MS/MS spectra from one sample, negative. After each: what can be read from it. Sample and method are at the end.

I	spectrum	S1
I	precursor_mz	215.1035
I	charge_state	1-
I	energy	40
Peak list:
82.0287=257 [C4H4NO-] 84.0444=62 [C4H6NO-] 85.0396=114 [C3H5N2O-] 86.0600=364 [C4H8NO-] 113.0347=60 [C4H5N2O2-] 113.0711=47 [C5H9N2O-] 114.9330=46 116.0709=125 [C5H10NO2- loss of C4H5NO2]
126.0552=46 [C6H8NO2- loss of C3H7NO2] 127.0502=397 [C5H7N2O2- loss of C4H8O2] 128.0340=231 [C5H6NO3- loss of C4H9NO] 141.0658=646 [C6H9N2O2- loss of C3H6O2] 145.0607=273 [C5H9N2O3- loss of C4H6O] 153.0662=409 [C7H9N2O2- loss of C2H6O2] 153.1024=314 [C8H13N2O- loss of CH2O3] 171.0407=77 [C6H7N2O4- loss of C3H8]
171.0768=181 [C7H11N2O3- loss of C2H4O] 171.1129=58 [C8H15N2O2- loss of CO2] 171.1472=123 185.0559=1000 [C7H9N2O4- loss of C2H6] 197.0912=156 [C9H13N2O3- loss of H2O] 215.1037=406 [C9H15N2O4- precursor]
Annotation: Composition C9H15N2O4-; not identified further. Class: Carboxylic acids and derivatives. Observed at 102 s.

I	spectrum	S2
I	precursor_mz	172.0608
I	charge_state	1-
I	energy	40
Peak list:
74.0233=112 [C2H4NO2- loss of C5H6O2] 78.9578=207 84.0442=83 [C4H6NO- loss of C3H4O3] 86.0235=1000 [C3H4NO2- loss of C4H6O2] 88.0389=46 [C3H6NO2- loss of C4H4O2] 99.9245=49 100.0756=66 [C5H10NO- loss of C2O3] 104.0340=147 [C3H6NO3- loss of C4H4O]
110.0604=55 [C6H8NO- loss of CH2O3] 110.0962=42 128.0708=169 [C6H10NO2- loss of CO2] 130.0861=204 154.0495=64 [C7H8NO3- loss of H2O] 172.0605=431 [C7H10NO4- precursor]
Annotation: Composition C7H10NO4-; not identified further. Observed at 102 s.

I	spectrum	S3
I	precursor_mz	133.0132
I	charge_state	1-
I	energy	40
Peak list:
71.0127=501 [C3H3O2- loss of CH2O3] 72.9920=104 [C2HO3- loss of C2H4O2] 89.0233=77 [C3H5O3- loss of CO2] 115.0025=1000 [C4H3O4- loss of H2O] 115.9195=126 133.0131=434 [C4H5O5- precursor]
Annotation: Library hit: Malic acid; C4H6O5; [M-H]-; C(C(=O)O)C(O)C(=O)O. (Organic acids and derivatives / Hydroxy acids and derivatives). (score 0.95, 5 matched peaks). Observed at 103 s.

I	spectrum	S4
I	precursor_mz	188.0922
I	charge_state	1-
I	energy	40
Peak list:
58.0287=102 [C2H4NO-] 68.0494=27 [C4H6N-] 100.0393=32 [C4H6NO2- loss of C4H8O2] 100.0756=112 [C5H10NO- loss of C3H4O3] 114.0912=312 [C6H12NO- loss of C2H2O3] 128.0343=25 [C5H6NO3- loss of C3H8O] 142.0862=567 [C7H12NO2- loss of CH2O2] 146.0812=45 [C6H12NO3- loss of C2H2O]
188.0916=1000 [C8H14NO4- precursor]
Annotation: Composition C8H14NO4-; not identified further. Observed at 103 s.

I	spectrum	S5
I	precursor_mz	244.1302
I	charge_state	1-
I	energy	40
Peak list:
58.0287=122 [C2H4NO-] 70.0288=47 [C3H4NO-] 74.0236=68 [C2H4NO2-] 80.9640=37 96.0081=37 [C4H2NO2-] 98.0236=263 [C4H4NO2-] 113.0346=258 [C4H5N2O2-] 129.1018=52 [C6H13N2O-]
130.0860=861 [C6H12NO2-] 141.1022=182 [C7H13N2O-] 143.1177=48 [C7H15N2O-] 182.1289=35 [C9H16N3O- loss of CH2O3] 183.1127=99 [C9H15N2O2- loss of CH3NO2] 200.1405=48 226.1181=87 [C10H16N3O3- loss of H2O] 227.1033=170 [C10H15N2O4- loss of NH3]
244.1293=1000 [C10H18N3O4- precursor]
Annotation: Composition C10H18N3O4-; not identified further. Class: Carboxylic acids and derivatives. Observed at 103 s.

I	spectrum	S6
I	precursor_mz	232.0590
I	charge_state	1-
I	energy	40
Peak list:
72.0078=108 [C2H2NO2-] 80.9639=45 147.0439=338 [C9H7O2- from *C(Cc1ccccc1)C(=O)O] 164.0706=1000 [C9H10NO2- loss of CHNaO2] 232.0591=42 [C10H11NNaO4- precursor]
Annotation: [M-H+HCOONa]- of C9H11NO2: Phenylalanine, NC(Cc1ccccc1)C(=O)O. Class: Carboxylic acids and derivatives. This ion alone may not settle the call. Observed at 103 s.

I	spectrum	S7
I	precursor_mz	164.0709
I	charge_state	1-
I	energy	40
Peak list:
72.0080=310 [C2H2NO2- loss of C7H8] 147.0440=1000 [C9H7O2- loss of NH3] 164.0706=764 [C9H10NO2- precursor]
Annotation: Composition C9H10NO2-; not identified further. Class: Carboxylic acids and derivatives. Observed at 105 s.

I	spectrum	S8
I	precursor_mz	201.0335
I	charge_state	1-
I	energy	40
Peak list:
80.9640=1000 [HO3S-] 88.0392=55 [C3H6NO2-] 157.1337=62 201.0333=228 [C7H9N2O3S- precursor]
Annotation: C7H9N2O3S-; most likely C7H10N2O3S as [M-H]-. No structure assigned. Observed at 109 s.
Candidates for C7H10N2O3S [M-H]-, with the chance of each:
  0.14 (4-aminoanilino)methanesulfonic acid, Nc1ccc(NCS(=O)(=O)O)cc1
  0.07 (2,5-diaminophenyl)methanesulfonic acid, Nc1ccc(N)c(CS(=O)(=O)O)c1
  0.79 not listed

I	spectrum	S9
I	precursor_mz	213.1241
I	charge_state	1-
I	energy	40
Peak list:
61.9874=25 74.0241=20 [C2H4NO2-] 79.9557=14 80.9641=49 82.0287=27 [C4H4NO-] 96.0444=32 [C5H6NO-] 98.0242=20 [C4H4NO2-] 98.0602=35 [C5H8NO-]
99.9246=16 114.0548=342 [C5H8NO2- loss of C5H9NO] 116.0711=16 [C5H10NO2- loss of C5H7NO] 118.9231=43 123.0549=14 [C6H7N2O- loss of C4H10O2] 127.0501=32 [C5H7N2O2- loss of C5H10O] 128.0338=15 [C5H6NO3- loss of C5H11N] 145.0968=14 [C6H13N2O2- loss of C4H4O]
169.0975=75 [C8H13N2O2- loss of C2H4O] 169.1332=62 [C9H17N2O- loss of CO2] 195.0771=22 213.1244=1000 [C10H17N2O3- precursor]
Annotation: Composition C10H17N2O3-; not identified further. Class: Carboxylic acids and derivatives. Observed at 110 s.

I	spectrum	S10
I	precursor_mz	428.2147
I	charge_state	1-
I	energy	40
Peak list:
74.0236=58 [C2H4NO2-] 96.0080=319 [C4H2NO2-] 113.0340=27 [C4H5N2O2-] 113.0708=37 [C5H9N2O-] 114.0553=43 [C5H8NO2-] 125.0703=24 [C6H9N2O-] 127.0866=132 [C6H11N2O-] 129.1022=141 [C6H13N2O-]
139.0865=222 [C7H11N2O-] 149.0706=34 [C8H9N2O-] 155.1177=43 [C8H15N2O-] 157.0970=47 [C7H13N2O2-] 171.0765=586 [C7H11N2O3-] 201.0873=364 [C8H13N2O4-] 226.1187=376 [C10H16N3O3-] 398.2047=89
428.2142=1000 [C18H30N5O7- precursor]
Annotation: Composition C18H30N5O7-; not identified further. Class: Polypeptides. Observed at 111 s.

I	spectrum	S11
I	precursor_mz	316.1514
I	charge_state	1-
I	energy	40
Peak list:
74.0237=1000 [C2H4NO2-] 84.0442=124 [C4H6NO-] 102.0550=256 [C4H8NO2-] 104.0341=287 [C3H6NO3-] 115.0864=165 [C5H11N2O-] 116.0703=205 [C5H10NO2-] 128.0340=818 [C5H6NO3-] 129.1020=477 [C6H13N2O-]
130.0857=152 [C6H12NO2-] 141.1023=270 [C7H13N2O-] 143.1180=153 [C7H15N2O-] 146.0443=153 [C5H8NO4-] 169.0971=274 [C8H13N2O2-] 183.1497=122 [C10H19N2O-] 187.1076=469 [C8H15N2O3-] 197.0549=231 [C8H9N2O4-]
211.1441=293 [C11H19N2O2-] 242.1868=281 254.1885=322 272.0968=193 272.1618=185 286.1765=567
Annotation: Composition C13H22N3O6-; not identified further. Observed at 113 s.

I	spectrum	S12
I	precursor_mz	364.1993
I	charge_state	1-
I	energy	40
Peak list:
67.0290=131 [C3H3N2-] 114.0548=1000 [C5H8NO2-] 139.0863=100 [C7H11N2O-] 141.1025=42 [C7H13N2O-] 169.0972=446 [C8H13N2O2-] 205.1449=159 [C11H17N4-] 240.1713=58 249.1352=336
364.1990=465 [C17H26N5O4- precursor]
Annotation: Composition C17H26N5O4-; not identified further. Observed at 113 s.
